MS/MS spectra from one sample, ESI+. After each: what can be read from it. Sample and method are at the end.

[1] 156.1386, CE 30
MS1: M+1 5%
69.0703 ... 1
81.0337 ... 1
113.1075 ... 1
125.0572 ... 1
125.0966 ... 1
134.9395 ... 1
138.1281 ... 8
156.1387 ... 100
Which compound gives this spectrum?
Likely formula C9H17NO ([M+H]+, ion C9H18NO+). RT 4.3 min.
Peak formulas, by exact mass: 156.1387 C9H18NO+ precursor | 138.1281 C9H16N+ (H2O lost) | 125.0966 C8H13O+ (CH5N lost) | 81.0337 C5H5O+ (C4H13N lost) | 69.0703 C5H9+ (C4H9NO lost)

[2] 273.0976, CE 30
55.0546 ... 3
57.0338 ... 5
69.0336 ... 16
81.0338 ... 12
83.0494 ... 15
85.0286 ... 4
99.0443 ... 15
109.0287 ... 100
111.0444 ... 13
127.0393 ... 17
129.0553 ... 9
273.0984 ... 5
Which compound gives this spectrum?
Composition C12H17O7+; not identified further. RT 4.4 min.
Peak formulas, by exact mass: 273.0984 C12H17O7+ precursor | 129.0553 C6H9O3+ | 127.0393 C6H7O3+ | 111.0444 C6H7O2+ | 109.0287 C6H5O2+ | 99.0443 C5H7O2+ | 83.0494 C5H7O+ | 81.0338 C5H5O+ | 69.0336 C4H5O+ | 57.0338 C3H5O+

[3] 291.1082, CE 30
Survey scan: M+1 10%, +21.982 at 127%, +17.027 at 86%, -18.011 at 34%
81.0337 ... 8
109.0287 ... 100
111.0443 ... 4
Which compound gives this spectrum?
Likely formula C12H18O8 ([M+H]+, ion C12H19O8+). RT 4.4 min.
Peak formulas, by exact mass: 109.0287 C6H5O2+ | 81.0337 C5H5O+
Chance of each structure for C12H18O8 [M+H]+: O=Cc1ccc(COCC(O)C(O)C(O)C(O)CO)o1: 0.48 | none of these: 0.52

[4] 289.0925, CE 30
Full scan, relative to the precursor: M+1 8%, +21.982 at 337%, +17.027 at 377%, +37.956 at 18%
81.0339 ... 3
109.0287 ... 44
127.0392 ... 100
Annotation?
Composition C12H17O8+; not identified further. RT 4.5 min.
Peak formulas, by exact mass: 127.0392 C6H7O3+ | 109.0287 C6H5O2+

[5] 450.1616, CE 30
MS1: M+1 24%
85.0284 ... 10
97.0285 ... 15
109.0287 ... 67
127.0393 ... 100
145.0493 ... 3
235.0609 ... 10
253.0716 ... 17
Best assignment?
Likely formula C18H24O12 ([M+NH4]+, ion C18H28NO12+). RT 4.5 min.
Peak formulas, by exact mass: 253.0716 C12H13O6+ | 235.0609 C12H11O5+ | 127.0393 C6H7O3+ | 109.0287 C6H5O2+ | 97.0285 C5H5O2+ | 85.0284 C4H5O2+

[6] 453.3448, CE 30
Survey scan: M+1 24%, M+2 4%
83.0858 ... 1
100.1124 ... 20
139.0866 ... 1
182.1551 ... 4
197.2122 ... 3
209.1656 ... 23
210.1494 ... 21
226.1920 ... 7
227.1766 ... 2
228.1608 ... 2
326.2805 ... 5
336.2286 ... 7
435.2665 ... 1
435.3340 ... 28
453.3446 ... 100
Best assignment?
Composition C24H45N4O4+; not identified further. Class: Lactams. RT 4.6 min.
Peak formulas, by exact mass: 453.3446 C24H45N4O4+ precursor | 435.3340 C24H43N4O3+ (H2O lost) | 336.2286 C18H30N3O3+ | 326.2805 C18H36N3O2+ | 228.1608 C12H22NO3+ | 227.1766 C12H23N2O2+ | 226.1920 C12H24N3O+ | 210.1494 C12H20NO2+ | 209.1656 C12H21N2O+ | 182.1551 C11H20NO+ | 100.1124 C6H14N+

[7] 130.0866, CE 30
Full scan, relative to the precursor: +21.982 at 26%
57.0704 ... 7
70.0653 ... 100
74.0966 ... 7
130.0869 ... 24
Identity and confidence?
Likely formula C6H11NO2 ([M+H]+, ion C6H12NO2+). RT 4.6 min.
Peak formulas, by exact mass: 130.0869 C6H12NO2+ precursor | 74.0966 C4H12N+ (C2O2 lost) | 70.0653 C4H8N+ (C2H4O2 lost) | 57.0704 C4H9+ (C2H3NO2 lost)
Chance of each structure for C6H11NO2 [M+H]+: O=C(O)CC1CCCN1: 0.05 | Methyl D-prolinate, COC(=O)C1CCCN1: 0.05 | none of these: 0.90

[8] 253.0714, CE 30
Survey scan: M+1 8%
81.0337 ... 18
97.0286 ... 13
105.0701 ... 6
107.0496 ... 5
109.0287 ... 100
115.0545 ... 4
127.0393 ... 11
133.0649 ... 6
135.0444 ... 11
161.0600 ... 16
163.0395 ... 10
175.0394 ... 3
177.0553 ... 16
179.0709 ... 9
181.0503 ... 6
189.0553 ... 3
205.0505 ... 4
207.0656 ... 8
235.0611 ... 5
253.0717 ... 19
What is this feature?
Composition C12H13O6+; not identified further. RT 4.7 min.
Peak formulas, by exact mass: 253.0717 C12H13O6+ precursor | 235.0611 C12H11O5+ (H2O lost) | 207.0656 C11H11O4+ (CH2O2 lost) | 181.0503 C9H9O4+ (C3H4O2 lost) | 179.0709 C10H11O3+ (C2H2O3 lost) | 177.0553 C10H9O3+ (C2H4O3 lost) | 163.0395 C9H7O3+ (C3H6O3 lost) | 161.0600 C10H9O2+ (C2H4O4 lost) | 135.0444 C8H7O2+ | 133.0649 C9H9O+ | 127.0393 C6H7O3+ | 109.0287 C6H5O2+ | 107.0496 C7H7O+ | 105.0701 C8H9+ | 97.0286 C5H5O2+ | 81.0337 C5H5O+

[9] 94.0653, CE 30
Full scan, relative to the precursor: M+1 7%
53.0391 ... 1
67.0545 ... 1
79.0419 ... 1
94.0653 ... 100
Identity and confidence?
Composition C6H8N+; not identified further. Class: Pyridines and derivatives. RT 4.8 min.
Peak formulas, by exact mass: 94.0653 C6H8N+ precursor | 79.0419 C5H5N+• | 67.0545 C5H7+ (HCN lost) | 53.0391 C4H5+ (C2H3N lost)

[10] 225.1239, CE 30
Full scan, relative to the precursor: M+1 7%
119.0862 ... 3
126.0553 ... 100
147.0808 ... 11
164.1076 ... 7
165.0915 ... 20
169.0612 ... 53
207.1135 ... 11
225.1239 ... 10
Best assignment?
Likely formula C11H16N2O3 ([M+H]+, ion C11H17N2O3+). RT 4.8 min.
Peak formulas, by exact mass: 225.1239 C11H17N2O3+ precursor | 207.1135 C11H15N2O2+ (H2O lost) | 169.0612 C7H9N2O3+ (C4H8 lost) | 165.0915 C10H13O2+ (CH4N2O lost) | 164.1076 C10H14NO+ (CH3NO2 lost) | 147.0808 C10H11O+ (CH6N2O2 lost) | 126.0553 C6H8NO2+ (C5H9NO lost)

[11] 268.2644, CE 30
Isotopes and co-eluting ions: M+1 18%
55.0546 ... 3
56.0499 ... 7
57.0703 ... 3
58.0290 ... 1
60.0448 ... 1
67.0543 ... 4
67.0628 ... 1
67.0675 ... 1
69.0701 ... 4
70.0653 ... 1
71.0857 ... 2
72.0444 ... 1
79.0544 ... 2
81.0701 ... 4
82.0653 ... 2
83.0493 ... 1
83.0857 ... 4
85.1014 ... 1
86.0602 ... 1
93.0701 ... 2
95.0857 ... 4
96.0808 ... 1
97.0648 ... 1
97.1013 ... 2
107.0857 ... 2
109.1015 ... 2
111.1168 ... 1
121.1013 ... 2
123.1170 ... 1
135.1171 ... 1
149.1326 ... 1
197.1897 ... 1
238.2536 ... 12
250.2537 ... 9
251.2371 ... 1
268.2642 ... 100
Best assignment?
Composition C17H34NO+; not identified further. RT 4.8 min.
Peak formulas, by exact mass: 268.2642 C17H34NO+ precursor | 251.2371 C17H31O+ (NH3 lost) | 250.2537 C17H32N+ (H2O lost) | 238.2536 C16H32N+ (CH2O lost) | 197.1897 C13H25O+ (C4H9N lost) | 135.1171 C10H15+ | 123.1170 C9H15+ | 121.1013 C9H13+ | 111.1168 C8H15+ | 109.1015 C8H13+ | 107.0857 C8H11+ | 97.1013 C7H13+ | 97.0648 C6H9O+ | 96.0808 C6H10N+ | 95.0857 C7H11+ | 93.0701 C7H9+ | 86.0602 C4H8NO+ | 85.1014 C6H13+ | 83.0857 C6H11+ | 83.0493 C5H7O+ | 82.0653 C5H8N+ | 81.0701 C6H9+ | 79.0544 C6H7+ | 72.0444 C3H6NO+ | 71.0857 C5H11+ | 70.0653 C4H8N+ | 69.0701 C5H9+ | 67.0543 C5H7+ | 60.0448 C2H6NO+ | 58.0290 C2H4NO+ | 57.0703 C4H9+ | 56.0499 C3H6N+ | 55.0546 C4H7+

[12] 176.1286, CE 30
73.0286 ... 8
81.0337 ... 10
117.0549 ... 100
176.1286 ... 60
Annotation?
Composition C8H18NO3+; not identified further. RT 4.8 min.
Peak formulas, by exact mass: 176.1286 C8H18NO3+ precursor | 117.0549 C5H9O3+ (C3H9N lost) | 81.0337 C5H5O+ (C3H13NO2 lost) | 73.0286 C3H5O2+

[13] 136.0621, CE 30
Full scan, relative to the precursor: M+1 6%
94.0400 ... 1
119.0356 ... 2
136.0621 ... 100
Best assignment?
Composition C5H6N5+; not identified further. RT 4.8 min.
Peak formulas, by exact mass: 136.0621 C5H6N5+ precursor | 119.0356 C5H3N4+ (NH3 lost) | 94.0400 C4H4N3+ (CH2N2 lost)

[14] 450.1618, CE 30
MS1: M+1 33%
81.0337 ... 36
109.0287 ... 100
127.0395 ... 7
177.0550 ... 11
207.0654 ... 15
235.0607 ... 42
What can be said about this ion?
Likely formula C18H24O12 ([M+NH4]+, ion C18H28NO12+). RT 4.9 min.
Peak formulas, by exact mass: 235.0607 C12H11O5+ | 207.0654 C11H11O4+ | 177.0550 C10H9O3+ | 127.0395 C6H7O3+ | 109.0287 C6H5O2+ | 81.0337 C5H5O+

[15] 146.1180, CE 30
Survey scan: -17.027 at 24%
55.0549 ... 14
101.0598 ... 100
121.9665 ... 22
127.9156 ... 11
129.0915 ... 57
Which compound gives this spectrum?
Composition C7H16NO2+; not identified further. RT 5.0 min.
Peak formulas, by exact mass: 129.0915 C7H13O2+ (NH3 lost) | 101.0598 C5H9O2+ (C2H7N lost) | 55.0549 C4H7+ (C3H9NO2 lost)

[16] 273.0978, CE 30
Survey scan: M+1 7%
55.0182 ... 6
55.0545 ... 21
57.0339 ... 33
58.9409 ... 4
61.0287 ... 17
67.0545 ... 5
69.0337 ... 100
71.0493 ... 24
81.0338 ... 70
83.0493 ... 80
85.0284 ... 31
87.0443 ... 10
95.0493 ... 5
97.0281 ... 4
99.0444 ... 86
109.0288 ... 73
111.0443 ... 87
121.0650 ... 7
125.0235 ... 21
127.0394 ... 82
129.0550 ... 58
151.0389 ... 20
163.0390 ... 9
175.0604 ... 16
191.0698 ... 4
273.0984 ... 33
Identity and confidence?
Composition C12H17O7+; not identified further. RT 5.0 min.
Peak formulas, by exact mass: 273.0984 C12H17O7+ precursor | 191.0698 C11H11O3+ (CH6O4 lost) | 175.0604 C7H11O5+ (C5H6O2 lost) | 163.0390 C9H7O3+ | 151.0389 C8H7O3+ | 129.0550 C6H9O3+ | 127.0394 C6H7O3+ | 125.0235 C6H5O3+ | 121.0650 C8H9O+ | 111.0443 C6H7O2+ | 109.0288 C6H5O2+ | 99.0444 C5H7O2+ | 97.0281 C5H5O2+ | 95.0493 C6H7O+ | 87.0443 C4H7O2+ | 85.0284 C4H5O2+ | 83.0493 C5H7O+ | 81.0338 C5H5O+ | 71.0493 C4H7O+ | 69.0337 C4H5O+ | 67.0545 C5H7+ | 61.0287 C2H5O2+ | 57.0339 C3H5O+ | 55.0545 C4H7+ | 55.0182 C3H3O+

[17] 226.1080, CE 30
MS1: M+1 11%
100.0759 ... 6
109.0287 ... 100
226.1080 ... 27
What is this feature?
Composition C11H16NO4+; not identified further. RT 5.0 min.
Peak formulas, by exact mass: 226.1080 C11H16NO4+ precursor | 109.0287 C6H5O2+ | 100.0759 C5H10NO+

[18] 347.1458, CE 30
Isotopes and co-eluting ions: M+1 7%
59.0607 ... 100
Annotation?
Composition C14H23N2O8+; not identified further. This ion alone may not settle the call. RT 5.0 min.
Peak formulas, by exact mass: 59.0607 C2H7N2+

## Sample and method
Source: Homo sapiens
Mass spectrometer: Thermo Q Exactive Plus Orbitrap
Sample: material: jejunum lumen supernatant; time: time point 1; method: HILIC, positive mode; factor: Time point 1
Title: Metabolomics Analysis of Time-Series Gastrointestinal Lumen Samples
